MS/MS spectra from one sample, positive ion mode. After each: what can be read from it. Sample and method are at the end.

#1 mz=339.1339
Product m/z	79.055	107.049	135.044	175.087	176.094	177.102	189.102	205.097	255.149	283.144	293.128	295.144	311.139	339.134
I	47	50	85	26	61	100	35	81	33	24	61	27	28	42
assignment	C6H7+	C7H7O+	C8H7O2+	C10H11N2O+	C10H12N2O+•	C10H13N2O+	C11H13N2O+	C11H13N2O2+	C16H19N2O+ (loss of C3O3)	C17H19N2O2+ (loss of C2O2)	C18H17N2O2+ (loss of CH2O2)	C18H19N2O2+ (loss of CO2)	C18H19N2O3+ (loss of CO)	C19H19N2O4+ precursor
-> Likely formula C19H18N2O4 ([M+H]+, ion C19H19N2O4+). It comes off at 467 s.

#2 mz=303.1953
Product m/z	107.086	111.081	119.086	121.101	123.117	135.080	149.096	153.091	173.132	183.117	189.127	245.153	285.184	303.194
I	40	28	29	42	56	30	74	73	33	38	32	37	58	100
assignment	C8H11+	C7H11O+	C9H11+	-	C9H15+	-	-	C9H13O2+	C13H17+	C14H15+	C13H17O+	C16H21O2+ (loss of C3H6O)	-	C19H27O3+ precursor
-> The ion is C19H27O3+. It comes off at 464 s.

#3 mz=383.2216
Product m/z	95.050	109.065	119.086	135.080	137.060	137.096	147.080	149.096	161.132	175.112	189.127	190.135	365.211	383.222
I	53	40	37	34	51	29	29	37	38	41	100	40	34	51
assignment	C6H7O+	C7H9O+	C9H11+	-	C8H9O2+	C9H13O+	C10H11O+	-	C12H17+	C12H15O+	C13H17O+	C13H18O+•	C24H29O3+ (loss of H2O)	C24H31O4+ precursor
-> The ion is C24H31O4+. It comes off at 464 s.

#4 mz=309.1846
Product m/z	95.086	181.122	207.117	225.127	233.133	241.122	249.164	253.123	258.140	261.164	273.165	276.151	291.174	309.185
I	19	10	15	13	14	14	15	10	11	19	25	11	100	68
assignment	C7H11+	C11H17O2+	C16H15+	C16H17O+ (loss of C5H8O)	C18H17+ (loss of C3H8O2)	C16H17O2+ (loss of C5H8)	C19H21+ (loss of C2H4O2)	C17H17O2+ (loss of C4H8)	C20H18+•	C20H21+ (loss of CH4O2)	-	C20H20O+•	C21H23O+ (loss of H2O)	C21H25O2+ precursor
-> The ion is C21H25O2+. It comes off at 466 s.

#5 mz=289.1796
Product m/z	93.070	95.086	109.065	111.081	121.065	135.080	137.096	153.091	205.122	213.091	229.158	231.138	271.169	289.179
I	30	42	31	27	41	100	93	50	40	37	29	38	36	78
assignment	C7H9+	C7H11+	C7H9O+	C7H11O+	C8H9O+	-	C9H13O+	C9H13O2+	C13H17O2+ (loss of C5H8O)	-	C16H21O+ (loss of C2H4O2)	C15H19O2+ (loss of C3H6O)	C18H23O2+ (loss of H2O)	C18H25O3+ precursor
-> The ion is C18H25O3+. It comes off at 464 s.

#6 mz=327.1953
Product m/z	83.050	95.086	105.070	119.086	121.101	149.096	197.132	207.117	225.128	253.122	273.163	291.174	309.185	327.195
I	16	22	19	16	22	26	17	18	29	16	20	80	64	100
assignment	C5H7O+	C7H11+	C8H9+	C9H11+	-	-	C15H17+	C16H15+	C16H17O+	-	C21H21+ (loss of 3 H2O)	C21H23O+ (loss of 2 H2O)	C21H25O2+ (loss of H2O)	C21H27O3+ precursor
-> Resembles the [M+H-H2O]+ spectrum of Corticosterone (CC12CCC(=O)C=C1CCC1C2C(O)CC2(C)C(C(=O)CO)CCC12, m/z 329.2111); the precursor differs by -H2. (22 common, 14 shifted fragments) Ion formula C21H27O3+. The formula is firmer than the structure. It comes off at 468 s.

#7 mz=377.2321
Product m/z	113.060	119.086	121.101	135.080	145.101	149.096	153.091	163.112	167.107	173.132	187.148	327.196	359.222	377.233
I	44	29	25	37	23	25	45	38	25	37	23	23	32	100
assignment	C6H9O2+	C9H11+	-	-	-	-	C9H13O2+	C11H15O+	C10H15O2+	C13H17+	C14H19+	C21H27O3+ (loss of CH6O2)	C22H31O4+ (loss of H2O)	C22H33O5+ precursor
-> The ion is C22H33O5+. It comes off at 465 s.

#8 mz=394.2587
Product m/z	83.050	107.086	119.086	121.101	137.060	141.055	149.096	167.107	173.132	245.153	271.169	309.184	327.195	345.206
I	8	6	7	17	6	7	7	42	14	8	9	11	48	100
assignment	C5H7O+	C8H11+	C9H11+	-	C8H9O2+	C7H9O3+	-	C10H15O2+	C13H17+	C16H21O2+	-	C21H25O2+ (loss of CH11NO3)	C21H27O3+ (loss of CH9NO2)	C21H29O4+ (loss of CH7NO)
-> Likely formula C22H32O5 ([M+NH4]+, ion C22H36NO5+). It comes off at 467 s.

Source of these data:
Source given for the study: Bacillariophyta
Acquired on: Q Exactive
Preparation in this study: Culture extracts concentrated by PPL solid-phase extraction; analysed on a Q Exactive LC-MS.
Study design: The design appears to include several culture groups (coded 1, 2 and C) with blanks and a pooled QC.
Run details: extract: PPL solid-phase extraction
Dataset: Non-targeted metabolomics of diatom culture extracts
